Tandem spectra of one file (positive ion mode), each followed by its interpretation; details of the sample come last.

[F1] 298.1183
(60.045,6) = C2H6NO+, (156.068,3), (169.076,3), (179.060,36) = C12H7N2+, (196.087,100) = C12H10N3+, (197.071,11) = C12H9N2O+, (238.097,7) = C14H12N3O+ (C2H4O2 lost), (239.081,18) = C14H11N2O2+ (C2H5NO lost),
(242.092,9) = C13H12N3O2+ (C3H4O lost), (256.108,84) = C14H14N3O2+ (C2H2O lost), (284.102,96) = C15H14N3O3+ (CH2 lost), (298.118,21) = C16H16N3O3+ (precursor)
Assignment: Ion C16H16N3O3+, likely [M+H]+ of C16H15N3O3; structure open. Class: Harmala alkaloids. It comes off at 3.4 min.
Structure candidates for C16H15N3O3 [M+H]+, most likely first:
COC(=O)c1cc2c([nH]c3ccccc32)c(CNC(C)=O)n1 (in silico), p=16%
COC(=O)c1cc2c([nH]c3ccc(NC(C)=O)cc32)c(C)n1, p=10%
COC(=O)c1cc(C#CCNC(C)=O)c2cccc(N)c2n1, p=4%
not listed, p=70%

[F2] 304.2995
(58.066,38) = C3H8N+, (91.055,94) = C7H7+, (212.237,43) = C14H30N+ (C7H8 lost), (304.299,100) = C21H38N+ (precursor)
Assignment: Benzododecinium, CCCCCCCCCCCC[N+](C)(C)Cc1ccccc1 or a close isomer (C21H38N, [M]+). Class: Benzene and substituted derivatives. It comes off at 3.4 min.
Structure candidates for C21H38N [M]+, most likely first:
Benzododecinium, CCCCCCCCCCCC[N+](C)(C)Cc1ccccc1, p=97%
not listed, p=3%

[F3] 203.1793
(69.070,9) = C5H9+, (81.070,32) = C6H9+, (93.070,12) = C7H9+, (95.086,43) = C7H11+, (105.070,30) = C8H9+ (C7H14 lost), (107.086,25) = C8H11+ (C7H12 lost), (109.101,32) = C8H13+ (C7H10 lost), (119.086,30) = C9H11+ (C6H12 lost),
(121.101,14) = C9H13+ (C6H10 lost), (123.117,9) = C9H15+ (C6H8 lost), (133.101,25) = C10H13+ (C5H10 lost), (147.117,63) = C11H15+ (C4H8 lost), (161.132,19) = C12H17+ (C3H6 lost), (203.179,100) = C15H23+ (precursor)
Assignment: Composition C15H23+; not identified further. It comes off at 3.4 min.

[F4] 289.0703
(57.070,5), (71.086,4), (121.028,12) = C7H5O2+, (151.039,39) = C8H7O3+, (165.054,19) = C9H9O3+, (180.005,5), (195.029,100) = C9H7O5+ (C6H6O lost), (198.015,4),
(205.049,4) = C11H9O4+ (C4H4O2 lost), (211.114,2), (219.035,4), (219.061,7), (243.149,3), (271.096,12)
Assignment: Ion C15H13O6+, likely [M+H]+ of C15H12O6; structure open. It comes off at 3.4 min.
Structure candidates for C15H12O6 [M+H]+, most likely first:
5-hydroxy-2-(2-hydroxybenzoyl)-3-methoxybenzoic acid, COc1cc(O)cc(C(=O)O)c1C(=O)c1ccccc1O, p=16%
4-hydroxy-2-(2-hydroxybenzoyl)-3-methoxybenzoic acid, COc1c(O)ccc(C(=O)O)c1C(=O)c1ccccc1O, p=12%
not listed, p=72%

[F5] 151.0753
(79.055,4) = C6H7+ (C3H4O2 lost), (91.055,14) = C7H7+ (C2H4O2 lost), (105.070,13) = C8H9+ (CH2O2 lost), (107.086,100) = C8H11+ (CO2 lost), (109.065,8) = C7H9O+ (C2H2O lost), (119.049,2), (119.060,4), (133.065,6) = C9H9O+ (H2O lost),
(151.075,11) = C9H11O2+ (precursor)
Assignment: Composition C9H11O2+; not identified further. Class: Benzene and substituted derivatives. It comes off at 3.4 min.

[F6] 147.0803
(73.047,3), (91.054,100) = C7H7+ (C3H4O lost), (105.070,14) = C8H9+ (C2H2O lost), (117.070,5) = C9H9+ (CH2O lost), (119.086,15) = C9H11+ (CO lost), (123.964,4), (128.062,2), (129.070,50) = C10H9+ (H2O lost),
(147.080,96) = C10H11O+ (precursor)
Assignment: Composition C10H11O+; not identified further. Class: Benzene and substituted derivatives. It comes off at 3.4 min.

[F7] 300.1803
(55.068,3), (58.066,26) = C3H8N+, (81.070,15) = C6H9+, (86.060,73) = C4H8NO+, (112.076,9) = C6H10NO+, (115.039,4), (123.117,100) = C9H15+, (130.065,14) = C9H8N+,
(168.138,15) = C10H18NO+
Assignment: Composition C15H26NO5+; not identified further. It comes off at 3.5 min.

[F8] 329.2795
(57.071,8) = C4H9+, (81.070,15) = C6H9+, (85.065,9) = C5H9O+, (95.086,8) = C7H11+, (98.097,100) = C6H12N+, (114.091,7) = C6H12NO+, (116.107,56) = C6H14NO+, (182.154,26) = C11H20NO+,
(200.164,10) = C11H22NO2+, (210.185,29) = C13H24NO+, (217.191,26) = C11H25N2O2+, (227.212,14) = C13H27N2O+, (245.222,9) = C13H29N2O2+ (C5H8O lost), (311.269,90) = C18H35N2O2+ (H2O lost)
Assignment: Ion C18H37N2O3+, likely [M+H]+ of C18H36N2O3; structure open. It comes off at 3.5 min.

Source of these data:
Species: Streptomyces sp.
Mass spectrometer: Q Exactive HF
Study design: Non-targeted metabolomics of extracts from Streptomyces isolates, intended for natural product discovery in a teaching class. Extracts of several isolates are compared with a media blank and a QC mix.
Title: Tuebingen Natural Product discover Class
